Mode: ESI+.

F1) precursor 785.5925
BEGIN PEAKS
195.1363  4
337.2512  9 C24H33O+
338.2555  4
339.2657  8 C24H35O+
355.2614  21 C24H35O2+
356.2646  9
357.2777  100 C24H37O2+
358.2802  23
373.2733  13 C24H37O3+
374.2755  7
375.2859  3
END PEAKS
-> Ion formula C48H81O8+; adduct and structure open. Likely class: Steroids and steroid derivatives. Confidence 1.00. Observed at 6.0 min.
Candidates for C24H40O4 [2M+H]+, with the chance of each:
0.30 Deoxycholic acid, CC(CCC(=O)O)C1CCC2C3CCC4CC(O)CCC4(C)C3CC(O)C12C
0.13 ChenoDeoxyCholic acid, CC(CCC(=O)O)C1CCC2C3C(O)CC4CC(O)CCC4(C)C3CCC12C
0.05 Hyodeoxycholic acid, CC(CCC(=O)O)C1CCC2C3CC(O)C4CC(O)CCC4(C)C3CCC12C
0.04 CC(CCC(=O)O)C1CCC2C3CCC4CC(O)CCC4(C)C3C(O)CC12C
0.03 1beta,3alpha-Dihydroxy-5beta-cholan-24-oic Acid, CC(CCC(=O)O)C1CCC2C3CCC4CC(O)CC(O)C4(C)C3CCC12C
0.45 something else

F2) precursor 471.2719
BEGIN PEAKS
95.0838  4
98.9821  7 H4O4P+
155.0074  10 C3H8O5P+
173.0199  5
299.2563  100 C18H35O3+
300.2611  25
301.2651  3
405.1570  3
423.1644  3
471.2696  22 precursor
END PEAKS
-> [M+H]+ of LPG 15:0, C21H43O9P. Confidence 0.96. Observed at 6.2 min.

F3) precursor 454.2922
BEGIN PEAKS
98.9839  3
155.0078  10 C3H8O5P+
239.2351  3
282.2777  16 C18H36NO+
283.2820  5
313.2723  100 C19H37O3+
314.2747  21
END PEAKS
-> [M+H]+ of LPE 16:0, C21H44NO7P (rule-based lipid annotation). Observed at 6.4 min.

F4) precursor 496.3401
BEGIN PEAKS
104.1053  19 C5H14NO+
123.1144  4
124.9969  8
133.1006  3
149.0945  4
184.0709  100 C5H15NO4P+
185.0741  6
313.2762  4
496.3388  20 precursor
END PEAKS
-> [M+H]+ of LPC 16:0, C24H50NO7P (rule-based lipid annotation). Observed at 6.5 min.

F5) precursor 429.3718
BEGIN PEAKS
93.0671  3
106.0480  10
109.1010  3
123.1158  4
145.0585  15
149.0938  100 C10H13O+
149.1285  3
150.0972  12
151.1126  3
174.1002  5
175.1110  12 C12H15O+
189.1256  42 C13H17O+
190.1284  9
203.1391  7 C14H19O+
280.2623  6
411.3599  4
END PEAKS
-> Ion formula C29H49O2+; adduct and structure open. Likely class: Prenol lipids. Confidence 1.00. Observed at 6.5 min.
Candidates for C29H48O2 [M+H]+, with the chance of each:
0.09 CC(C)=CCCC(C)CCCC(C)CCCC1(C)CCc2c(C)c(O)c(C)c(C)c2O1
0.06 Cc1cc(C)c2c(c1C)OC(C)(CCCC(C)CCCC(C)CCCC1(C)CO1)CC2 (in silico)
0.04 Cc1cc(C)c2c(c1C)OC(C)(CCCC(C)CCCC(C)CCCC(C)C=O)CC2 (in silico)
0.81 something else

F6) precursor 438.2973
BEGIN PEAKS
155.0082  7 C3H8O5P+
266.2822  100 C18H36N+
267.2860  21
284.2926  20 C18H38NO+
285.2967  4
364.2592  7 C18H39NO4P+ loss of C3H6O2
420.2860  6 C21H43NO5P+ loss of H2O
438.2964  10 precursor
END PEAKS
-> C21H44NO6P, seen as [M+H]+: LPE O-16:1. Belongs to ether lysophosphatidylethanolamine. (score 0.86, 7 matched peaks). Observed at 6.6 min.

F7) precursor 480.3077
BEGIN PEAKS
81.0714  4
95.0832  6 C7H11+
98.9813  3
135.1139  6 C10H15+
137.1286  5
149.0941  19 C10H13O+
155.0095  4
159.1160  4
165.0892  8 C10H13O2+
173.0201  4
216.0623  3
308.2912  19 C20H38NO+
309.2899  4
313.2720  4
339.2891  100 C21H39O3+
340.2923  26
341.2918  4
421.2066  6
END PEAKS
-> Lipid: LPE 18:1 (C23H46NO7P, [M+H]+). Observed at 6.6 min.

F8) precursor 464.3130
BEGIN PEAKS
155.0074  8 C3H8O5P+
292.2982  100 C20H38N+
293.3014  28
310.3092  26 C20H40NO+
311.3121  5
390.2729  8 C20H41NO4P+ loss of C3H6O2
446.3016  7 C23H45NO5P+ loss of H2O
464.3133  13 precursor
END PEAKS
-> Likely formula C23H46NO6P ([M+H]+, ion C23H47NO6P+). Likely class: Glycerophospholipids. Confidence 0.99. Observed at 6.8 min.
Candidates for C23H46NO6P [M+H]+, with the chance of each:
0.14 CCCCCC=CCC=CCCCCCCCCNCCOP(=O)(O)OCC(O)CO (in silico)
0.86 something else

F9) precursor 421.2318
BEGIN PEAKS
135.1144  4
145.0956  6
146.9798  50 C2H5NaO4P+
147.1154  6 C11H15+
203.0420  10 C6H13NaO4P+
221.0533  28
321.1429  66 C12H27NaO6P+
322.1423  6
419.1807  13
421.2314  100 precursor
END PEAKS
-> Likely formula C18H39O7P ([M+Na]+, ion C18H39NaO7P+). Likely class: Organic phosphoric acids and derivatives. Confidence 0.98. Observed at 6.8 min.
Candidates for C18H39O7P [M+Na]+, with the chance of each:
0.17 Tri(butoxyethyl)phosphate, CCCCOCCOP(=O)(OCCOCCCC)OCCOCCCC
0.83 something else

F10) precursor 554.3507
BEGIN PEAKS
126.0197  21 C2H8NO3S+
151.0729  100 C9H11O2+
152.0767  8
175.1108  5 C12H15O+
177.0896  5 C11H13O2+
189.1260  5 C13H17O+
191.1049  25 C12H15O2+
205.1195  8 C13H17O2+
404.2792  6
429.3355  8
END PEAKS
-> Likely formula C30H51NO6S ([M+H]+, ion C30H52NO6S+). Likely class: Prenol lipids. Confidence 0.94. Observed at 6.9 min.
Candidates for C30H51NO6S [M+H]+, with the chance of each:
0.20 Cc1c(O)cc2c(c1C)OC(C)(CCCC(C)CCCC(C)CCCC(C)C(=O)NCCS(=O)(=O)O)CC2 (in silico)
0.80 something else

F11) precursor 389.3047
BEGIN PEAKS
95.0847  27 C7H11+
105.0666  18
107.0832  22 C8H11+
109.0987  29 C8H13+
119.0822  27
121.1001  32 C9H13+
133.0998  38 C10H13+
135.1147  67 C10H15+
147.1156  44 C11H15+
149.0949  19 C10H13O+
149.1305  27 C11H17+
159.1137  24 C12H15+
161.1302  30 C12H17+
163.1447  18
173.1312  17 C13H17+
175.1458  41 C13H19+
177.1254  20 C12H17O+
187.1461  17 C14H19+
189.1602  20 C14H21+
201.1622  32 C15H21+
215.1781  28 C16H23+
229.1918  18 C17H25+
243.2088  20 C18H27+
261.1824  23 C17H25O2+
275.1973  26 C18H27O2+
339.2644  19 C24H35O+ loss of CH6O2
371.2935  100 C25H39O2+ loss of H2O
372.2985  17
END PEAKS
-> Ion formula C25H41O3+; adduct and structure open. Likely class: Steroids and steroid derivatives. Confidence 1.00. Observed at 7.0 min.

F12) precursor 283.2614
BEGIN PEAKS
69.0689  37 C5H9+
79.0536  28 C6H7+
81.0691  32 C6H9+
83.0488  18 C5H7O+
83.0844  45 C6H11+
85.1003  12 C6H13+
91.0531  12 C7H7+
93.0687  68 C7H9+
95.0845  80 C7H11+
97.0642  49 C6H9O+
97.1000  57 C7H13+
107.0842  75 C8H11+
108.0885  11
109.0996  38 C8H13+
111.0789  29 C7H11O+
111.1150  22 C8H15+
121.0994  78 C9H13+
123.1149  21 C9H15+
125.0936  31 C8H13O+
135.1146  100 C10H15+
139.1088  43 C9H15O+
149.1305  71 C11H17+
153.1247  25 C10H17O+
163.1460  40
167.1430  12 C11H19O+
177.1623  27
191.1778  14
247.2388  10 C18H31+ loss of 2 H2O
END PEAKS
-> Ion formula C18H35O2+; adduct and structure open. Likely class: Fatty Acyls. Confidence 1.00. Observed at 7.2 min.

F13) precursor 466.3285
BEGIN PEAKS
149.0934  29 C10H13O+
155.0085  6 C3H8O5P+
165.0532  18 C9H9O3+
294.3138  100 C20H40N+
295.3184  25
312.3248  24 C20H42NO+
313.3249  7
373.2207  3
392.2906  6 C20H43NO4P+ loss of C3H6O2
448.3167  3
466.3309  9
END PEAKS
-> Likely formula C23H48NO6P ([M+H]+, ion C23H49NO6P+). Likely class: Glycerophospholipids. Confidence 0.95. Observed at 7.3 min.
Candidates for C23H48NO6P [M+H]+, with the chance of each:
0.09 CCCCCCCCC=CCCCCCCCCNCCOP(=O)(O)OCC(O)CO (in silico)
0.91 something else

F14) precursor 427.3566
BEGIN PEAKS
95.0848  6 C7H11+
109.1003  7 C8H13+
137.0937  5 C9H13O+
149.0937  12 C10H13O+
165.0885  100 C10H13O2+
166.0916  13
205.1204  10 C13H17O2+
269.1772  4
311.2930  5 C20H39O2+
339.2244  7
355.2165  4
357.2223  4
END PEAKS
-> Ion formula C29H47O2+; adduct and structure open. Likely class: Prenol lipids. Confidence 1.00. Observed at 7.3 min.
Candidates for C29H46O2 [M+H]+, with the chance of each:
0.33 CC(C)=CCCC(C)=CCCC(C)CCCC1(C)CCc2c(C)c(O)c(C)c(C)c2O1
0.06 CC(C)=CCCC(C)=CCCC(C)=CCCC(C)CCc1c(C)c(O)c(C)c(C)c1O
0.61 something else

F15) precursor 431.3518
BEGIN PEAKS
85.1000  3
95.0863  3
123.0794  6 C8H11O+
135.0780  78 C9H11O+
136.0805  6
149.0952  12 C10H13O+
151.0740  100 C9H11O2+
152.0761  10
161.0923  4
163.1485  3
175.1102  11 C12H15O+
189.0913  7
189.1230  8
191.1068  5
203.1014  3
311.2937  29 C20H39O2+
312.3007  11
414.3474  3
429.2968  4
END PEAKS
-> Ion formula C28H47O3+; adduct and structure open. Confidence 0.99. Observed at 7.6 min.
Candidates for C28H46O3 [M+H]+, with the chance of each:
0.14 Cc1ccc2c(c1C)OC(C)(CCCC(C)CCCC(C)CCCC(C)C(=O)O)CC2 (in silico)
0.86 something else

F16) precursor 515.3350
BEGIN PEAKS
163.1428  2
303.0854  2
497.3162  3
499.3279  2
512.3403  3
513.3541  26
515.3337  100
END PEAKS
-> Not annotated. Observed at 8.0 min.

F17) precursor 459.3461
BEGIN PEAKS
109.0992  4 C8H13+
135.1141  4 C10H15+
137.0955  5 C9H13O+
149.0936  15 C10H13O+
163.1093  8 C11H15O+
165.0888  100 C10H13O2+
166.0922  13
175.1099  4
177.0888  13 C11H13O2+
179.1052  4
191.1041  12 C12H15O2+
199.1105  3
203.1042  7 C13H15O2+
205.1195  19 C13H17O2+
217.1204  4
219.1351  6 C14H19O2+
231.1377  4 C15H19O2+
413.3376  6 C28H45O2+ loss of CH2O2
441.3330  7 C29H45O3+ loss of H2O
END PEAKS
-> Ion formula C29H47O4+; adduct and structure open. Likely class: Prenol lipids. Confidence 1.00. Observed at 8.1 min.

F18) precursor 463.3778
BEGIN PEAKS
139.0722  4
149.0943  13 C10H13O+
163.1101  8 C11H15O+
165.0887  100 C10H13O2+
166.0924  14
175.1089  4
177.0890  13 C11H13O2+
179.1030  3
189.1257  4
191.1045  12 C12H15O2+
203.1055  10 C13H15O2+
203.1401  4
205.1201  19 C13H17O2+
217.1208  4
219.1368  10 C14H19O2+
231.1376  8 C15H19O2+
233.1500  3
345.2785  3
427.3568  19 C29H47O2+ loss of 2 H2O
428.3598  7
END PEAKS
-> Likely formula C29H50O4 ([M+H]+, ion C29H51O4+). Likely class: Prenol lipids. Confidence 0.98. Observed at 8.3 min.
Candidates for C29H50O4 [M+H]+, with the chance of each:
0.22 Cc1c(C)c2c(c(C)c1O)CCC(C)(CCCC(C)CCCC(C)(O)CCCC(C)(C)O)O2
0.05 Cc1c(C)c2c(c(C)c1O)CCC(C)(CCCC(C)CC(O)CC(C)CCCC(C)(C)O)O2
0.04 CC1=C(C)C(=O)C(CCC(C)(O)CCCC(C)CCCC(C)CCCC(C)CO)=C(C)C1=O
0.69 something else

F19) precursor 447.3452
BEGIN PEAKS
123.0791  3
150.0647  4
151.0731  100 C9H11O2+
152.0770  11
165.0888  13 C10H13O2+
177.0892  7 C11H13O2+
191.1048  21 C12H15O2+
205.1205  7 C13H17O2+
400.3313  4
END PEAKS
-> Ion formula C28H47O4+; adduct and structure open. Likely class: Prenol lipids. Confidence 1.00. Observed at 8.4 min.

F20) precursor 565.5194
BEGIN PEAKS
83.0841  8 C6H11+
95.0852  10 C7H11+
97.0998  17 C7H13+
107.0834  7 C8H11+
109.0987  16 C8H13+
111.1161  14 C8H15+
121.0997  25 C9H13+
123.1165  8 C9H15+
135.1157  27 C10H15+
139.1105  27 C9H15O+
149.1300  27 C11H17+
150.1325  6
151.1480  9 C11H19+
153.1243  9 C10H17O+
163.1455  17 C12H19+
167.1421  10 C11H19O+
177.1615  10 C13H21+
181.1563  14 C12H21O+
191.1774  9 C14H23+
195.1717  8 C13H23O+
247.2403  40 C18H31+
248.2421  15
265.2514  100 C18H33O+
266.2554  28
283.2611  14 C18H35O2+
529.5029  6
563.3682  13
563.4241  11
END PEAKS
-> Ion formula C36H69O4+; adduct and structure open. Likely class: Fatty Acyls. Confidence 1.00. Observed at 8.5 min.

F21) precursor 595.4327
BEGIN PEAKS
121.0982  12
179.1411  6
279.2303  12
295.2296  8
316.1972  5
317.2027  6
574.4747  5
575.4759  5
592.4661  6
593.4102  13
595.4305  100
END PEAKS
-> Unassigned. Observed at 8.9 min.

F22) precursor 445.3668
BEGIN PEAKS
137.0928  3
149.0933  8 C10H13O+
163.1097  5 C11H15O+
164.0809  17
165.0891  100 C10H13O2+
166.0925  10
177.0895  8 C11H13O2+
191.1045  7 C12H15O2+
203.1056  6 C13H15O2+
205.1208  16 C13H17O2+
206.1248  3
231.1359  4 C15H19O2+
427.3561  5 C29H47O2+ loss of H2O
428.3637  37
429.3675  10
END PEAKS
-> Ion formula C29H49O3+; adduct and structure open. Likely class: Prenol lipids. Confidence 1.00. Observed at 8.9 min.

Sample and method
Source: Mus musculus
Mass spectrometer: impact
Method: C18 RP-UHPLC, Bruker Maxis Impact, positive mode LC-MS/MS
